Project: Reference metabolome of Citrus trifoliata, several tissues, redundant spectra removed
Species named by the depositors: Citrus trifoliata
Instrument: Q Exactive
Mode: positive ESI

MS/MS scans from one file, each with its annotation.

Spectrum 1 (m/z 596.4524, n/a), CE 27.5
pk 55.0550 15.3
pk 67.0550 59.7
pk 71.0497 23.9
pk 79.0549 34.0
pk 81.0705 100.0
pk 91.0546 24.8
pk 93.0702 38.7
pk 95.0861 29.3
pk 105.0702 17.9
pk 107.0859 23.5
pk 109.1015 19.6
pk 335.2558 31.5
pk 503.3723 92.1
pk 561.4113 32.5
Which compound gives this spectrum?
C34H62NO7+; most likely C34H58O7 as [M+NH4]+. No structure assigned.
Assigned peaks: 503.3723: C31H51O5+ loss of C3H11NO2; 109.1015: C8H13+; 107.0859: C8H11+; 105.0702: C8H9+; 95.0861: C7H11+; 93.0702: C7H9+; 91.0546: C7H7+; 81.0705: C6H9+; 79.0549: C6H7+; 71.0497: C4H7O+; 67.0550: C5H7+; 55.0550: C4H7+

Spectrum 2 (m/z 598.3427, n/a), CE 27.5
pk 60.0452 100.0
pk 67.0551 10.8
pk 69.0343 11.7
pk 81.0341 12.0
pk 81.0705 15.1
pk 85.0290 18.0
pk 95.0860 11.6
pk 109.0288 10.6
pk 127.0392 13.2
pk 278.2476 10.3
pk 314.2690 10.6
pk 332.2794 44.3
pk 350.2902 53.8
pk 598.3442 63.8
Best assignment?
C27H52NO13+; most likely C27H51NO13 as [M+H]+. No structure assigned.
Assigned peaks: 598.3442: precursor; 350.2902: C18H40NO5+; 332.2794: C18H38NO4+; 314.2690: C18H36NO3+; 278.2476: C18H32NO+; 127.0392: C6H7O3+; 109.0288: C6H5O2+; 95.0860: C7H11+; 85.0290: C4H5O2+; 81.0705: C6H9+; 81.0341: C5H5O+; 69.0343: C4H5O+; 67.0551: C5H7+; 60.0452: C2H6NO+

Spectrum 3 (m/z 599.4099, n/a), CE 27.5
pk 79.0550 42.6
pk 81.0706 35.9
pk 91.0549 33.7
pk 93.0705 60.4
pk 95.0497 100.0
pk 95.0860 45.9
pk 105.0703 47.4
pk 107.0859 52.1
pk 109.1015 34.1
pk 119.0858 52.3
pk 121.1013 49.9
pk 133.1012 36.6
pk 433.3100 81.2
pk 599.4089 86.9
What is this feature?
Composition C40H55O4+; not identified further.
Assigned peaks: 599.4089: precursor; 433.3100: C30H41O2+ loss of C10H14O2; 133.1012: C10H13+; 121.1013: C9H13+; 119.0858: C9H11+; 109.1015: C8H13+; 107.0859: C8H11+; 105.0703: C8H9+; 95.0860: C7H11+; 95.0497: C6H7O+; 93.0705: C7H9+; 91.0549: C7H7+; 81.0706: C6H9+; 79.0550: C6H7+

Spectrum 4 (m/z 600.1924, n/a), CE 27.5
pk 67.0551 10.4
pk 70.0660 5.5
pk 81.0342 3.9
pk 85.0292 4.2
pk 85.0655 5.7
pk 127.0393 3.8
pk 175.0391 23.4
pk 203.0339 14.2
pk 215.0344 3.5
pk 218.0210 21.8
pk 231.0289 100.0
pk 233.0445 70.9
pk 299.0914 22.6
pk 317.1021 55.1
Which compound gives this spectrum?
C26H34NO15+; most likely C26H30O15 as [M+NH4]+. No structure assigned. Class: Coumarins and derivatives.
Assigned peaks: 317.1021: C17H17O6+; 299.0914: C17H15O5+; 233.0445: C12H9O5+; 231.0289: C12H7O5+; 218.0210: C11H6O5+•; 203.0339: C11H7O4+; 175.0391: C10H7O3+; 85.0655: C5H9O+; 85.0292: C4H5O2+; 67.0551: C5H7+

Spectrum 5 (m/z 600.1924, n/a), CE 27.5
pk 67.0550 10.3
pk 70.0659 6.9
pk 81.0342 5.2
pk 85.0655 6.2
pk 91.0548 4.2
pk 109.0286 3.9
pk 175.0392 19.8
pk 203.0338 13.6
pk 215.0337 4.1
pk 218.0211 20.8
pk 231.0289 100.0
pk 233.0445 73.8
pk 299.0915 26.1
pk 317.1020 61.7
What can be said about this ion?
C26H34NO15+; most likely C26H30O15 as [M+NH4]+. No structure assigned.
Assigned peaks: 317.1020: C17H17O6+; 299.0915: C17H15O5+; 233.0445: C12H9O5+; 231.0289: C12H7O5+; 218.0211: C11H6O5+•; 215.0337: C12H7O4+; 203.0338: C11H7O4+; 175.0392: C10H7O3+; 91.0548: C7H7+; 85.0655: C5H9O+; 81.0342: C5H5O+; 67.0550: C5H7+

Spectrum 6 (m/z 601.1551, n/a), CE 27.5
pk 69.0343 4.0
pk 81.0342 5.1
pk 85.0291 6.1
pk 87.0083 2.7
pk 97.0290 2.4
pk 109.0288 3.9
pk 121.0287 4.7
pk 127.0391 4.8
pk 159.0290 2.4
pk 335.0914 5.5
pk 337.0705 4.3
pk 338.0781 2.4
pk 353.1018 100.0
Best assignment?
C29H29O14+; most likely C29H28O14 as [M+H]+. No structure assigned.
Assigned peaks: 353.1018: C20H17O6+; 337.0705: C19H13O6+; 335.0914: C20H15O5+; 127.0391: C6H7O3+; 121.0287: C7H5O2+; 85.0291: C4H5O2+; 81.0342: C5H5O+; 69.0343: C4H5O+

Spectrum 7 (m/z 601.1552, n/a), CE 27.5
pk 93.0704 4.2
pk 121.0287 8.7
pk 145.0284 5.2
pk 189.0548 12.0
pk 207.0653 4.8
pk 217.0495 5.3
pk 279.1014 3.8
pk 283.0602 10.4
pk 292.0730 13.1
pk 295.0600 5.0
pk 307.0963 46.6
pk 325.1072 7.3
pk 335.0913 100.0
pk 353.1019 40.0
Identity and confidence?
C29H29O14+; most likely C29H28O14 as [M+H]+. No structure assigned.
Assigned peaks: 353.1019: C20H17O6+; 335.0913: C20H15O5+; 325.1072: C19H17O5+; 307.0963: C19H15O4+; 295.0600: C17H11O5+; 292.0730: C18H12O4+•; 283.0602: C16H11O5+; 217.0495: C12H9O4+; 207.0653: C11H11O4+; 189.0548: C11H9O3+; 145.0284: C9H5O2+; 121.0287: C7H5O2+; 93.0704: C7H9+

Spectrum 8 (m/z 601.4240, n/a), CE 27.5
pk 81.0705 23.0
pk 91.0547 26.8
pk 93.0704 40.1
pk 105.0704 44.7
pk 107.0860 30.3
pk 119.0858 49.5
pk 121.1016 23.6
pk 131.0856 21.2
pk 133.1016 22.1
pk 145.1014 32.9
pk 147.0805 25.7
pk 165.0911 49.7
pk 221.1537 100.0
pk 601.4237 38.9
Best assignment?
Composition C40H57O4+; not identified further.
Assigned peaks: 601.4237: precursor; 221.1537: C14H21O2+; 165.0911: C10H13O2+; 147.0805: C10H11O+; 145.1014: C11H13+; 133.1016: C10H13+; 131.0856: C10H11+; 121.1016: C9H13+; 119.0858: C9H11+; 107.0860: C8H11+; 105.0704: C8H9+; 93.0704: C7H9+; 91.0547: C7H7+; 81.0705: C6H9+

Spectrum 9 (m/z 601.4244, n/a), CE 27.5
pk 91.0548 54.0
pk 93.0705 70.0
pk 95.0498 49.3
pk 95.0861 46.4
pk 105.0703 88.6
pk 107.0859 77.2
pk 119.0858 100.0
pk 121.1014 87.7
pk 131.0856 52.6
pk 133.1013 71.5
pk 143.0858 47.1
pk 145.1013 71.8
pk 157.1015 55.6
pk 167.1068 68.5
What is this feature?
Composition C40H57O4+; not identified further. Class: Prenol lipids.
Assigned peaks: 167.1068: C10H15O2+; 157.1015: C12H13+; 145.1013: C11H13+; 143.0858: C11H11+; 133.1013: C10H13+; 131.0856: C10H11+; 121.1014: C9H13+; 119.0858: C9H11+; 107.0859: C8H11+; 105.0703: C8H9+; 95.0861: C7H11+; 95.0498: C6H7O+; 93.0705: C7H9+; 91.0548: C7H7+

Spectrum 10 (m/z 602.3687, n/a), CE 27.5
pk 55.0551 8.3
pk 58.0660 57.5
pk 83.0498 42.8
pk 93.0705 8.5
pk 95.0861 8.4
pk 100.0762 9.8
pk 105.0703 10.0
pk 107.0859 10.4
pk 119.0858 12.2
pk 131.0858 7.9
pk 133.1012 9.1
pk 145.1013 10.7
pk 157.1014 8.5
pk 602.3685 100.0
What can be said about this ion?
Composition C34H52NO8+; not identified further.
Assigned peaks: 602.3685: precursor; 157.1014: C12H13+; 145.1013: C11H13+; 133.1012: C10H13+; 131.0858: C10H11+; 119.0858: C9H11+; 107.0859: C8H11+; 105.0703: C8H9+; 95.0861: C7H11+; 93.0705: C7H9+; 83.0498: C5H7O+; 55.0551: C4H7+

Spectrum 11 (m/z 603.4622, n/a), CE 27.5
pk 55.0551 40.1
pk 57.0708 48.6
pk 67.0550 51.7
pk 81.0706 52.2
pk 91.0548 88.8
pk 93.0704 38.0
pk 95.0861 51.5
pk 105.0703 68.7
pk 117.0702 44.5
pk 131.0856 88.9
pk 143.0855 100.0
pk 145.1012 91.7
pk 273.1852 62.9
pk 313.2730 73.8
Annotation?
C37H63O6+; most likely C37H66O8 as [M+H-2H2O]+. No structure assigned.
Assigned peaks: 273.1852: C18H25O2+; 145.1012: C11H13+; 143.0855: C11H11+; 131.0856: C10H11+; 117.0702: C9H9+; 105.0703: C8H9+; 95.0861: C7H11+; 93.0704: C7H9+; 91.0548: C7H7+; 81.0706: C6H9+; 67.0550: C5H7+; 57.0708: C4H9+; 55.0551: C4H7+

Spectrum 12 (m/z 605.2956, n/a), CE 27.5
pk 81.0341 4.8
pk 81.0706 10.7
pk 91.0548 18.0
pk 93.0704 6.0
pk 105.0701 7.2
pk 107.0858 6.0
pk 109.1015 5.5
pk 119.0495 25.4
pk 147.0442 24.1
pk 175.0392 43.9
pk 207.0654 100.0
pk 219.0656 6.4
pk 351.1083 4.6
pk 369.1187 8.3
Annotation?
Composition C32H45O11+; not identified further.
Assigned peaks: 369.1187: C17H21O9+; 351.1083: C17H19O8+; 219.0656: C12H11O4+; 207.0654: C11H11O4+; 175.0392: C10H7O3+; 147.0442: C9H7O2+; 119.0495: C8H7O+; 109.1015: C8H13+; 107.0858: C8H11+; 105.0701: C8H9+; 93.0704: C7H9+; 91.0548: C7H7+; 81.0706: C6H9+; 81.0341: C5H5O+

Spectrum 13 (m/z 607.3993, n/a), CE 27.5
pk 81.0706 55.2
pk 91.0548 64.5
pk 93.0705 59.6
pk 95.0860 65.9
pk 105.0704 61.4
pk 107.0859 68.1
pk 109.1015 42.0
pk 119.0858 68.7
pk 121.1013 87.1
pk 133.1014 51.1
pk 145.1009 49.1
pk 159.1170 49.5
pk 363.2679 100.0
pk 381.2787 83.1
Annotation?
Composition C38H55O6+; not identified further.
Assigned peaks: 381.2787: C26H37O2+; 363.2679: C26H35O+; 159.1170: C12H15+; 145.1009: C11H13+; 133.1014: C10H13+; 121.1013: C9H13+; 119.0858: C9H11+; 109.1015: C8H13+; 107.0859: C8H11+; 105.0704: C8H9+; 95.0860: C7H11+; 93.0705: C7H9+; 91.0548: C7H7+; 81.0706: C6H9+

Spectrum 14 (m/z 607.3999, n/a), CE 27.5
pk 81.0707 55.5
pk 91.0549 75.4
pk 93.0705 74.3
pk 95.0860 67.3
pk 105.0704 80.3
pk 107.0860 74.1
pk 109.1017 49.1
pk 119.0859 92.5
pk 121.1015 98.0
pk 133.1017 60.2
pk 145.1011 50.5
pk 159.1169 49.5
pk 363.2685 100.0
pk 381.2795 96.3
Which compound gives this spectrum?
Composition C38H55O6+; not identified further.
Assigned peaks: 381.2795: C26H37O2+; 363.2685: C26H35O+; 159.1169: C12H15+; 145.1011: C11H13+; 133.1017: C10H13+; 121.1015: C9H13+; 119.0859: C9H11+; 109.1017: C8H13+; 107.0860: C8H11+; 105.0704: C8H9+; 95.0860: C7H11+; 93.0705: C7H9+; 91.0549: C7H7+; 81.0707: C6H9+

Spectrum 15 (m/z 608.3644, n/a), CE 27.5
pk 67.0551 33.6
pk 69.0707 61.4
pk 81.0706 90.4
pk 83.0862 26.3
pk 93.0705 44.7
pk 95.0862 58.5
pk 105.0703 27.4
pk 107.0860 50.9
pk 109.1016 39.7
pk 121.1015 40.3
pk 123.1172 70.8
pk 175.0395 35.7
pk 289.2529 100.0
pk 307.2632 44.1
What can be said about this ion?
C29H54NO12+; most likely C29H50O12 as [M+NH4]+. No structure assigned.
Assigned peaks: 307.2632: C20H35O2+; 289.2529: C20H33O+; 175.0395: C10H7O3+; 123.1172: C9H15+; 121.1015: C9H13+; 109.1016: C8H13+; 107.0860: C8H11+; 105.0703: C8H9+; 95.0862: C7H11+; 93.0705: C7H9+; 83.0862: C6H11+; 81.0706: C6H9+; 69.0707: C5H9+; 67.0551: C5H7+

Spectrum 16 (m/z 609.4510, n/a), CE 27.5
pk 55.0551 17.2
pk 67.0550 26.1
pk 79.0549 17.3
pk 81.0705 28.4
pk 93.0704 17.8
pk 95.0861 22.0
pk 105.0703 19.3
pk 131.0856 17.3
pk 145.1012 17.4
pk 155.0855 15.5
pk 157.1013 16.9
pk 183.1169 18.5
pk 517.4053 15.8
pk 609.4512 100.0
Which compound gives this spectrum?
Composition C39H61O5+; not identified further.
Assigned peaks: 609.4512: precursor; 517.4053: C36H53O2+ loss of C3H8O3; 183.1169: C14H15+; 157.1013: C12H13+; 155.0855: C12H11+; 145.1012: C11H13+; 131.0856: C10H11+; 105.0703: C8H9+; 95.0861: C7H11+; 93.0704: C7H9+; 81.0705: C6H9+; 79.0549: C6H7+; 67.0550: C5H7+; 55.0551: C4H7+

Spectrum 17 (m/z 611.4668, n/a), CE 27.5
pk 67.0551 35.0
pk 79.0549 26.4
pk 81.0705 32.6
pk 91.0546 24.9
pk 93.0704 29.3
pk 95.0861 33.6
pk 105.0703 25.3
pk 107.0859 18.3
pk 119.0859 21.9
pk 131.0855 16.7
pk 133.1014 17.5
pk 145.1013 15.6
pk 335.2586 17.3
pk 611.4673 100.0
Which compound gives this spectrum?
Composition C39H63O5+; not identified further.
Assigned peaks: 611.4673: precursor; 335.2586: C21H35O3+; 145.1013: C11H13+; 133.1014: C10H13+; 131.0855: C10H11+; 119.0859: C9H11+; 107.0859: C8H11+; 105.0703: C8H9+; 95.0861: C7H11+; 93.0704: C7H9+; 91.0546: C7H7+; 81.0705: C6H9+; 79.0549: C6H7+; 67.0551: C5H7+

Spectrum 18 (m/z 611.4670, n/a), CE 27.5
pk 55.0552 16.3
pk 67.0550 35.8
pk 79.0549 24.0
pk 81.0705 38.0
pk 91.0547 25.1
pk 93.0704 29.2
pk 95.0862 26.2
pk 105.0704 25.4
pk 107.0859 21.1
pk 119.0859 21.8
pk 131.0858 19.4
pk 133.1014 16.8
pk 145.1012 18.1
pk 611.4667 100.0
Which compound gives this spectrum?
Composition C39H63O5+; not identified further.
Assigned peaks: 611.4667: precursor; 145.1012: C11H13+; 133.1014: C10H13+; 131.0858: C10H11+; 119.0859: C9H11+; 107.0859: C8H11+; 105.0704: C8H9+; 95.0862: C7H11+; 93.0704: C7H9+; 91.0547: C7H7+; 81.0705: C6H9+; 79.0549: C6H7+; 67.0550: C5H7+; 55.0552: C4H7+

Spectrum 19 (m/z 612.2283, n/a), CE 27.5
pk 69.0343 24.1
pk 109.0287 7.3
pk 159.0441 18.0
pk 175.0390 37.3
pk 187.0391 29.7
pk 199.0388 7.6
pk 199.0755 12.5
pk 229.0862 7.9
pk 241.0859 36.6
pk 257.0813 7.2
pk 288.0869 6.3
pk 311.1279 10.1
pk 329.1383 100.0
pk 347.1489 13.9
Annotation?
C28H38NO14+; most likely C28H34O14 as [M+NH4]+. No structure assigned.
Assigned peaks: 347.1489: C19H23O6+; 329.1383: C19H21O5+; 311.1279: C19H19O4+; 288.0869: C15H14NO5+; 257.0813: C15H13O4+; 241.0859: C15H13O3+; 229.0862: C14H13O3+; 199.0755: C13H11O2+; 199.0388: C12H7O3+; 187.0391: C11H7O3+; 175.0390: C10H7O3+; 159.0441: C10H7O2+; 109.0287: C6H5O2+; 69.0343: C4H5O+

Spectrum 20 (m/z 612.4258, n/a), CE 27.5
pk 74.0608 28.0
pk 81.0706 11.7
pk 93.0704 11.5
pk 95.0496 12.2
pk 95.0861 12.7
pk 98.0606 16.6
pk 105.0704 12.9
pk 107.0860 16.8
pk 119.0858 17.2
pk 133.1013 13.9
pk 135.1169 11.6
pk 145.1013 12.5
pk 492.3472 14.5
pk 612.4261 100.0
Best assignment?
Composition C37H58NO6+; not identified further.
Assigned peaks: 612.4261: precursor; 492.3472: C32H46NO3+ loss of C5H12O3; 145.1013: C11H13+; 135.1169: C10H15+; 133.1013: C10H13+; 119.0858: C9H11+; 107.0860: C8H11+; 105.0704: C8H9+; 98.0606: C5H8NO+; 95.0861: C7H11+; 95.0496: C6H7O+; 93.0704: C7H9+; 81.0706: C6H9+; 74.0608: C3H8NO+

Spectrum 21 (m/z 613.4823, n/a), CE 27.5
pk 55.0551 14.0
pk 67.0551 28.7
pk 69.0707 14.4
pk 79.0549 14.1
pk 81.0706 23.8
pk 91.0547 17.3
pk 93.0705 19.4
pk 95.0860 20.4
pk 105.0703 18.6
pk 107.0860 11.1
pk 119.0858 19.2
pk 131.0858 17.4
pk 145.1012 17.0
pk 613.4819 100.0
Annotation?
C39H65O5+; most likely C39H64O5 as [M+H]+. No structure assigned.
Assigned peaks: 613.4819: precursor; 145.1012: C11H13+; 131.0858: C10H11+; 119.0858: C9H11+; 107.0860: C8H11+; 105.0703: C8H9+; 95.0860: C7H11+; 93.0705: C7H9+; 91.0547: C7H7+; 81.0706: C6H9+; 79.0549: C6H7+; 69.0707: C5H9+; 67.0551: C5H7+; 55.0551: C4H7+

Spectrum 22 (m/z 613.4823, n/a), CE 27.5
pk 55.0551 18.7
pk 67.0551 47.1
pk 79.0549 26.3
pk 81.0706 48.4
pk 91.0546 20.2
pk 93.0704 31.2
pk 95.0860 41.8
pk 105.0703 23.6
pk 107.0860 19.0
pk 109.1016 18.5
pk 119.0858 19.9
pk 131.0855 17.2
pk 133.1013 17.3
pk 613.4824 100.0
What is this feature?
C39H65O5+; most likely C39H64O5 as [M+H]+. No structure assigned.
Assigned peaks: 613.4824: precursor; 133.1013: C10H13+; 131.0855: C10H11+; 119.0858: C9H11+; 109.1016: C8H13+; 107.0860: C8H11+; 105.0703: C8H9+; 95.0860: C7H11+; 93.0704: C7H9+; 91.0546: C7H7+; 81.0706: C6H9+; 79.0549: C6H7+; 67.0551: C5H7+; 55.0551: C4H7+

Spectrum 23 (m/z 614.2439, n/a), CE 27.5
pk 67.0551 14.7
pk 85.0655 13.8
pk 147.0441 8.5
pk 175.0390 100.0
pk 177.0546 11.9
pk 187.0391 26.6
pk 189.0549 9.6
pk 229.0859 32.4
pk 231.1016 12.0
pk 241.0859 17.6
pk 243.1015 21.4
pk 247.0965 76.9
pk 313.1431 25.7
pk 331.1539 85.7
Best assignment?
C28H40NO14+; most likely C28H36O14 as [M+NH4]+. No structure assigned.
Assigned peaks: 331.1539: C19H23O5+; 313.1431: C19H21O4+; 247.0965: C14H15O4+; 243.1015: C15H15O3+; 241.0859: C15H13O3+; 231.1016: C14H15O3+; 229.0859: C14H13O3+; 189.0549: C11H9O3+; 187.0391: C11H7O3+; 177.0546: C10H9O3+; 175.0390: C10H7O3+; 147.0441: C9H7O2+; 85.0655: C5H9O+; 67.0551: C5H7+

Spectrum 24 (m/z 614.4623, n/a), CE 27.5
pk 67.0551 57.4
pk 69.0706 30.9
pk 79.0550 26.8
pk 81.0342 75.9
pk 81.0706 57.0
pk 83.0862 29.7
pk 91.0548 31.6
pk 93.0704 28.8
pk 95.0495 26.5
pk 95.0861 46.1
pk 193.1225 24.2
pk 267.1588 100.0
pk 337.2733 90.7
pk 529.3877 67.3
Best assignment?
C34H64NO8+; most likely C34H60O8 as [M+NH4]+. No structure assigned.
Assigned peaks: 337.2733: C21H37O3+; 267.1588: C15H23O4+; 193.1225: C12H17O2+; 95.0861: C7H11+; 95.0495: C6H7O+; 93.0704: C7H9+; 91.0548: C7H7+; 83.0862: C6H11+; 81.0706: C6H9+; 81.0342: C5H5O+; 79.0550: C6H7+; 69.0706: C5H9+; 67.0551: C5H7+

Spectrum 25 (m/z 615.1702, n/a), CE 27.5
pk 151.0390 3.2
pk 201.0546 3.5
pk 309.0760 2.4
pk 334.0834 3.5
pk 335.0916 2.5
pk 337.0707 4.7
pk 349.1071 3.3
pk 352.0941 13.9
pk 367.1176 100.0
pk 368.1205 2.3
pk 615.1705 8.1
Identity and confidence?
C30H31O14+; most likely C30H30O14 as [M+H]+. No structure assigned. Class: Flavonoids.
Assigned peaks: 615.1705: precursor; 367.1176: C21H19O6+; 352.0941: C20H16O6+•; 337.0707: C19H13O6+

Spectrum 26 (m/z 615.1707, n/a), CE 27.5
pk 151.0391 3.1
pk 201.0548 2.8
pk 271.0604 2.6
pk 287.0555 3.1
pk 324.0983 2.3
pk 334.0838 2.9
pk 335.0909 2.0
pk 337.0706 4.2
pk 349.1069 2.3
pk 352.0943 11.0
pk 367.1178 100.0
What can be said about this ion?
C30H31O14+; most likely C30H30O14 as [M+H]+. No structure assigned.
Assigned peaks: 367.1178: C21H19O6+; 352.0943: C20H16O6+•; 337.0706: C19H13O6+

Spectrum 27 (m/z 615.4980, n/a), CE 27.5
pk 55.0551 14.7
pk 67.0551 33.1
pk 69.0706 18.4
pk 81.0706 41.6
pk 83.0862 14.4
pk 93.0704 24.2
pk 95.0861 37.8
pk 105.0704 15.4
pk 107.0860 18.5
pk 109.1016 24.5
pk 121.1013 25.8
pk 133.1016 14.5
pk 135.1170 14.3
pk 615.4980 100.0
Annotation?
C39H67O5+; most likely C39H66O5 as [M+H]+. No structure assigned.
Assigned peaks: 615.4980: precursor; 135.1170: C10H15+; 133.1016: C10H13+; 121.1013: C9H13+; 109.1016: C8H13+; 107.0860: C8H11+; 105.0704: C8H9+; 95.0861: C7H11+; 93.0704: C7H9+; 83.0862: C6H11+; 81.0706: C6H9+; 69.0706: C5H9+; 67.0551: C5H7+; 55.0551: C4H7+

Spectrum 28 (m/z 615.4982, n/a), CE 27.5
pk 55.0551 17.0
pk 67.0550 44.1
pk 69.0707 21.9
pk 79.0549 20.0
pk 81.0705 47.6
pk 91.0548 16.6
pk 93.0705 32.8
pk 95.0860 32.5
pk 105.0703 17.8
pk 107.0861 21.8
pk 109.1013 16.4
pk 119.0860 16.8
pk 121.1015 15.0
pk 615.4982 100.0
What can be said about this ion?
C39H67O5+; most likely C39H66O5 as [M+H]+. No structure assigned.
Assigned peaks: 615.4982: precursor; 121.1015: C9H13+; 119.0860: C9H11+; 109.1013: C8H13+; 107.0861: C8H11+; 105.0703: C8H9+; 95.0860: C7H11+; 93.0705: C7H9+; 91.0548: C7H7+; 81.0705: C6H9+; 79.0549: C6H7+; 69.0707: C5H9+; 67.0550: C5H7+; 55.0551: C4H7+

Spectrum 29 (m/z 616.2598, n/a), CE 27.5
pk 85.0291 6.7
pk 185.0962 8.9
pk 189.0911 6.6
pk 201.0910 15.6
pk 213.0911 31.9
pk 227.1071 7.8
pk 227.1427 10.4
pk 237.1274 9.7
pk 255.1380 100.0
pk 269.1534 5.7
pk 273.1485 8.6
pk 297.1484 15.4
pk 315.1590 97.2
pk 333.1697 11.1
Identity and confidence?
C28H42NO14+; most likely C28H38O14 as [M+NH4]+. No structure assigned.
Assigned peaks: 333.1697: C19H25O5+; 315.1590: C19H23O4+; 297.1484: C19H21O3+; 273.1485: C17H21O3+; 269.1534: C18H21O2+; 255.1380: C17H19O2+; 237.1274: C17H17O+; 227.1427: C16H19O+; 227.1071: C15H15O2+; 213.0911: C14H13O2+; 201.0910: C13H13O2+; 189.0911: C12H13O2+; 185.0962: C13H13O+; 85.0291: C4H5O2+

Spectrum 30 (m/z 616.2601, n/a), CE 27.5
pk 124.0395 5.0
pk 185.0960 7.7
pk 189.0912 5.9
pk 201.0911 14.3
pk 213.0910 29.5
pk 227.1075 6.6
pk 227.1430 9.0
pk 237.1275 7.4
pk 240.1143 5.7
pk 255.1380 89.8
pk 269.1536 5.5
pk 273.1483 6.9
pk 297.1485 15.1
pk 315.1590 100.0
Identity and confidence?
C28H42NO14+; most likely C28H38O14 as [M+NH4]+. No structure assigned.
Assigned peaks: 315.1590: C19H23O4+; 297.1485: C19H21O3+; 273.1483: C17H21O3+; 269.1536: C18H21O2+; 255.1380: C17H19O2+; 237.1275: C17H17O+; 227.1430: C16H19O+; 227.1075: C15H15O2+; 213.0910: C14H13O2+; 201.0911: C13H13O2+; 189.0912: C12H13O2+; 185.0960: C13H13O+

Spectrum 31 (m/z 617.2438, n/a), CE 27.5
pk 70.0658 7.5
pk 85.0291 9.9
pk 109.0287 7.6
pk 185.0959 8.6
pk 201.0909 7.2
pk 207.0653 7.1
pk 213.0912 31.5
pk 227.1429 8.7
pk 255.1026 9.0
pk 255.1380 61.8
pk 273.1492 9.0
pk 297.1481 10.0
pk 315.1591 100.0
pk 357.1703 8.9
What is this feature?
Level 4: C28H40O15 | [M+H]+.
Assigned peaks: 357.1703: C21H25O5+; 315.1591: C19H23O4+; 297.1481: C19H21O3+; 273.1492: C17H21O3+; 255.1380: C17H19O2+; 255.1026: C16H15O3+; 227.1429: C16H19O+; 213.0912: C14H13O2+; 207.0653: C11H11O4+; 201.0909: C13H13O2+; 185.0959: C13H13O+; 109.0287: C6H5O2+; 85.0291: C4H5O2+

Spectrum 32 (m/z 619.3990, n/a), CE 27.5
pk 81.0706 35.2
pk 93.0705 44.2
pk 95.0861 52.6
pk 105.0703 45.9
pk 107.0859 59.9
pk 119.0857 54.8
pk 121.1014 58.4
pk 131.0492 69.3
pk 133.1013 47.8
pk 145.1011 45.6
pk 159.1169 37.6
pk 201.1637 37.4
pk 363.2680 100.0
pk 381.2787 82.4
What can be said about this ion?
Composition C39H55O6+; not identified further.
Assigned peaks: 381.2787: C26H37O2+; 363.2680: C26H35O+; 201.1637: C15H21+; 159.1169: C12H15+; 145.1011: C11H13+; 133.1013: C10H13+; 131.0492: C9H7O+; 121.1014: C9H13+; 119.0857: C9H11+; 107.0859: C8H11+; 105.0703: C8H9+; 95.0861: C7H11+; 93.0705: C7H9+; 81.0706: C6H9+

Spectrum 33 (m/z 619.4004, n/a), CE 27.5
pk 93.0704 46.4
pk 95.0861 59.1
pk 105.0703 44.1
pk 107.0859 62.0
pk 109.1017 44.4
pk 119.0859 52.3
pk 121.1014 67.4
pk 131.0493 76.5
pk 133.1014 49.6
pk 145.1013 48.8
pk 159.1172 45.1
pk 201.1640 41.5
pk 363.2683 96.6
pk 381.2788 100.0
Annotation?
Composition C39H55O6+; not identified further.
Assigned peaks: 381.2788: C26H37O2+; 363.2683: C26H35O+; 201.1640: C15H21+; 159.1172: C12H15+; 145.1013: C11H13+; 133.1014: C10H13+; 131.0493: C9H7O+; 121.1014: C9H13+; 119.0859: C9H11+; 109.1017: C8H13+; 107.0859: C8H11+; 105.0703: C8H9+; 95.0861: C7H11+; 93.0704: C7H9+
